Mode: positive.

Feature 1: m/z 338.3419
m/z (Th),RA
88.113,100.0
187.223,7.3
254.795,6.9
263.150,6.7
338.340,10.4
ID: Ion formula C22H44NO+; adduct and structure open. Retention 22.5 min. CE 25.
Candidates for C22H43NO [M+H]+, with the chance of each: 0.35 N-pentylheptadec-9-enamide, CCCCCCCC=CCCCCCCCC(=O)NCCCCC; 0.65 not listed
Peak formulas, by exact mass: 88.113 C5H14N+; 338.340 precursor

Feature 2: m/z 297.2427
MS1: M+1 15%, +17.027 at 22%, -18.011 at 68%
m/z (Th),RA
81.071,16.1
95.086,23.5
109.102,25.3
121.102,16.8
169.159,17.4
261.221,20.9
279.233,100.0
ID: Ion formula C18H33O3+; adduct and structure open. Retention 21.9 min. CE 25.
Peak formulas, by exact mass: 81.071 C6H9+; 95.086 C7H11+; 109.102 C8H13+; 121.102 C9H13+; 169.159 C11H21O+; 279.233 C18H31O2+

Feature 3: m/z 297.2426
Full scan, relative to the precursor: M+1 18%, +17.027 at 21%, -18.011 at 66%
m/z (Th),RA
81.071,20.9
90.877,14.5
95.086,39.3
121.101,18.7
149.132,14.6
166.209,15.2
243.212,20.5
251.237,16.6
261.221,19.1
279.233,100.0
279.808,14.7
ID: Ion formula C18H33O3+; adduct and structure open. Retention 23.1 min. CE 25.
Peak formulas, by exact mass: 81.071 C6H9+; 95.086 C7H11+; 121.101 C9H13+; 149.132 C11H17+; 243.212 C18H27+; 279.233 C18H31O2+

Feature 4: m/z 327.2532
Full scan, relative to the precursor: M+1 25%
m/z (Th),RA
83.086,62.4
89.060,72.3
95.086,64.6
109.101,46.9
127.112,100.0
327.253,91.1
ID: Ion formula C19H35O4+; adduct and structure open. Retention 22.5 min. CE 25.
Peak formulas, by exact mass: 83.086 C6H11+; 95.086 C7H11+; 109.101 C8H13+; 127.112 C8H15O+; 327.253 precursor

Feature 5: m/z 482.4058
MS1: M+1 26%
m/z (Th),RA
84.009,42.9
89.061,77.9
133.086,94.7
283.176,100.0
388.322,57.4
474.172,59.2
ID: Ion formula C25H56NO7+; adduct and structure open. Retention 23.2 min. CE 25.
Peak formulas, by exact mass: 283.176 C12H27O7+

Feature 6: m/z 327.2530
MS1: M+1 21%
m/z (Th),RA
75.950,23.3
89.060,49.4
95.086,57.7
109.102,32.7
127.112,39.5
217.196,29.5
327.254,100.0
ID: Ion formula C19H35O4+; adduct and structure open. Retention 22.9 min. CE 25.
Peak formulas, by exact mass: 95.086 C7H11+; 109.102 C8H13+; 127.112 C8H15O+; 217.196 C16H25+; 327.254 precursor

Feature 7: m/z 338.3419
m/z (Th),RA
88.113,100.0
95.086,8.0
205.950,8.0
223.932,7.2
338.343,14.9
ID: Ion formula C22H44NO+; adduct and structure open. Retention 22.4 min. CE 25.
Candidates for C22H43NO [M+H]+, with the chance of each: 0.35 N-pentylheptadec-9-enamide, CCCCCCCC=CCCCCCCCC(=O)NCCCCC; 0.03 N,N-dipentyldodec-2-enamide, CCCCCCCCCC=CC(=O)N(CCCCC)CCCCC; 0.62 not listed
Peak formulas, by exact mass: 88.113 C5H14N+; 95.086 C7H11+; 338.343 precursor

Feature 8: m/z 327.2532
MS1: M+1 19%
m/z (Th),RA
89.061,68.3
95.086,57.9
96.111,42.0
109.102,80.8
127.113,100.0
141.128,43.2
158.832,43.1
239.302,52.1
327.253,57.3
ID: Ion formula C19H35O4+; adduct and structure open. Retention 22.4 min. CE 25.
Peak formulas, by exact mass: 95.086 C7H11+; 109.102 C8H13+; 127.113 C8H15O+; 141.128 C9H17O+; 327.253 precursor

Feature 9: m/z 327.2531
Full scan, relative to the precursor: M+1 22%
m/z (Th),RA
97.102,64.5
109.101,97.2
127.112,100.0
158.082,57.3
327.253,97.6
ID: Ion formula C19H35O4+; adduct and structure open. Retention 23.2 min. CE 25.
Peak formulas, by exact mass: 97.102 C7H13+; 109.101 C8H13+; 127.112 C8H15O+; 327.253 precursor

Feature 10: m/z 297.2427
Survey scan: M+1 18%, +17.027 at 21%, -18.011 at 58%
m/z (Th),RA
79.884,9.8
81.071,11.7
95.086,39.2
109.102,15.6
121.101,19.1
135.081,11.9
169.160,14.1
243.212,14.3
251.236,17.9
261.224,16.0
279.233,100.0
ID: Ion formula C18H33O3+; adduct and structure open. Retention 22.2 min. CE 25.
Peak formulas, by exact mass: 81.071 C6H9+; 95.086 C7H11+; 109.102 C8H13+; 121.101 C9H13+; 135.081 C9H11O+; 169.160 C11H21O+; 243.212 C18H27+; 279.233 C18H31O2+

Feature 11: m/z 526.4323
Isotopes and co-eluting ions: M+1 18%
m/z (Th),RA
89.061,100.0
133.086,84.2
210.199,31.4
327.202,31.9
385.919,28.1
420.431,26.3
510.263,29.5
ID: Ion C27H60NO8+, likely [M+NH4]+ of C27H56O8; structure open. Class: Organooxygen compounds. Retention 22.9 min. CE 25.
Candidates for C27H56O8 [M+NH4]+, with the chance of each: 0.30 CCCCCCCCCCCCCOCCOCCOCCOCCOCCOCCOCCO; 0.07 CC(C)CCCCCCCCCCOCCOCCOCCOCCOCCOCCOCCO; 0.04 CCCCCCCCCCCC(C)OCCOCCOCCOCCOCCOCCOCCO (in silico); 0.59 not listed

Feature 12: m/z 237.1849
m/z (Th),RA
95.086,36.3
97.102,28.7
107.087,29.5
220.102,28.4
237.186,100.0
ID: Ion formula C15H25O2+; adduct and structure open. Retention 23.4 min. CE 25.
Candidates for C15H24O2 [M+H]+, with the chance of each: 0.24 Latia luciferin, CC(=COC=O)CCC1=C(C)CCCC1(C)C; 0.76 not listed
Peak formulas, by exact mass: 95.086 C7H11+; 97.102 C7H13+; 107.087 C8H11+; 237.186 precursor

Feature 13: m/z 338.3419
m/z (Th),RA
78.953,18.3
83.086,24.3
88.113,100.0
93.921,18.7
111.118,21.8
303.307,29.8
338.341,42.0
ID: Ion formula C22H44NO+; adduct and structure open. Retention 22.9 min. CE 25.
Peak formulas, by exact mass: 83.086 C6H11+; 88.113 C5H14N+; 111.118 C8H15+; 303.307 C22H39+; 338.341 precursor

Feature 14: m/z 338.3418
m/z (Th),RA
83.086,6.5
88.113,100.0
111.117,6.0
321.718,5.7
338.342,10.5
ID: Ion formula C22H44NO+; adduct and structure open. Retention 22.8 min. CE 25.
Candidates for C22H43NO [M+H]+, with the chance of each: 0.35 N-pentylheptadec-9-enamide, CCCCCCCC=CCCCCCCCC(=O)NCCCCC; 0.65 not listed
Peak formulas, by exact mass: 83.086 C6H11+; 88.113 C5H14N+; 111.117 C8H15+; 338.342 precursor

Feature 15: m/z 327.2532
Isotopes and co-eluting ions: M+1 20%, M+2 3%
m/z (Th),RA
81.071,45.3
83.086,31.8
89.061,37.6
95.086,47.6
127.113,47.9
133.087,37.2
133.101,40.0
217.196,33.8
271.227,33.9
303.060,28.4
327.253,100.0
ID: Tentative composition C19H35O4+. Retention 22.8 min. CE 25.
Peak formulas, by exact mass: 81.071 C6H9+; 83.086 C6H11+; 95.086 C7H11+; 127.113 C8H15O+; 217.196 C16H25+; 327.253 precursor

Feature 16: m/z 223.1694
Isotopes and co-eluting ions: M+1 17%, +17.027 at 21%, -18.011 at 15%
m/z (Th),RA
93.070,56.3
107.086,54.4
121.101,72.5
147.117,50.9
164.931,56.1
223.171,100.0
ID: Ion formula C14H23O2+; adduct and structure open. Retention 22.8 min. CE 25.
Candidates for C14H22O2 [M+H]+, with the chance of each: 0.30 CCC(=O)OCCC1=CCC2CC1C2(C)C; 0.12 CC(CCC1=CCC2CC1C2(C)C)C(=O)O; 0.08 COC(=O)CCCC1=CCC2CC1C2(C)C; 0.50 not listed
Peak formulas, by exact mass: 93.070 C7H9+; 107.086 C8H11+; 121.101 C9H13+; 147.117 C11H15+; 223.171 precursor

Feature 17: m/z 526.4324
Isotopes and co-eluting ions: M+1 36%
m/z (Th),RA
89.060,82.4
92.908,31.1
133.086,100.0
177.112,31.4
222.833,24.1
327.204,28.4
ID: Ion C27H60NO8+, likely [M+NH4]+ of C27H56O8; structure open. Retention 23.4 min. CE 25.
Candidates for C27H56O8 [M+NH4]+, with the chance of each: 0.19 CCCCCCCCCCCCCOCCOCCOCCOCCOCCOCCOCCO; 0.10 CCCCCCCCCCCC(C)OCCOCCOCCOCCOCCOCCOCCO (in silico); 0.71 not listed

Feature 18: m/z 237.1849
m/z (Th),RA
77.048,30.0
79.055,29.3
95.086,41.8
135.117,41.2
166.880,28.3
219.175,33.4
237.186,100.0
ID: Ion formula C15H25O2+; adduct and structure open. Retention 23.2 min. CE 25.
Peak formulas, by exact mass: 79.055 C6H7+; 95.086 C7H11+; 135.117 C10H15+; 219.175 C15H23O+; 237.186 precursor

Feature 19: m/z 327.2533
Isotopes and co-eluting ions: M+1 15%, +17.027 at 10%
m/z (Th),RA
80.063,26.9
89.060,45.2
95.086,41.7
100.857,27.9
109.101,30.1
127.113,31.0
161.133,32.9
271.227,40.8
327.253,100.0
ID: Ion formula C19H35O4+; adduct and structure open. Retention 22.0 min. CE 25.
Peak formulas, by exact mass: 95.086 C7H11+; 109.101 C8H13+; 127.113 C8H15O+; 161.133 C12H17+; 327.253 precursor

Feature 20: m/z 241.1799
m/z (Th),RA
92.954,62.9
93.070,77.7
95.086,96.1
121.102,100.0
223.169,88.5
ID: Ion formula C14H25O3+; adduct and structure open. Retention 23.5 min. CE 25.
Candidates for C14H24O3 [M+H]+, with the chance of each: 0.12 CC(C)(O)CCCC1=CCC(C)(C(=O)O)CC1; 0.88 not listed
Peak formulas, by exact mass: 93.070 C7H9+; 95.086 C7H11+; 121.102 C9H13+

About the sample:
Sample origin: Homo sapiens
Mass spectrometer: Thermo Q Exactive Orbitrap
Run details: a blank or control run
Medium: DMEM with 10% fetal bovine serum
Extract: methanol-chloroform lipid extraction
Strain: RCC4
Genotype: control shRNA (shNC)
Material: renal cancer cells
Method: positive ion mode
Project: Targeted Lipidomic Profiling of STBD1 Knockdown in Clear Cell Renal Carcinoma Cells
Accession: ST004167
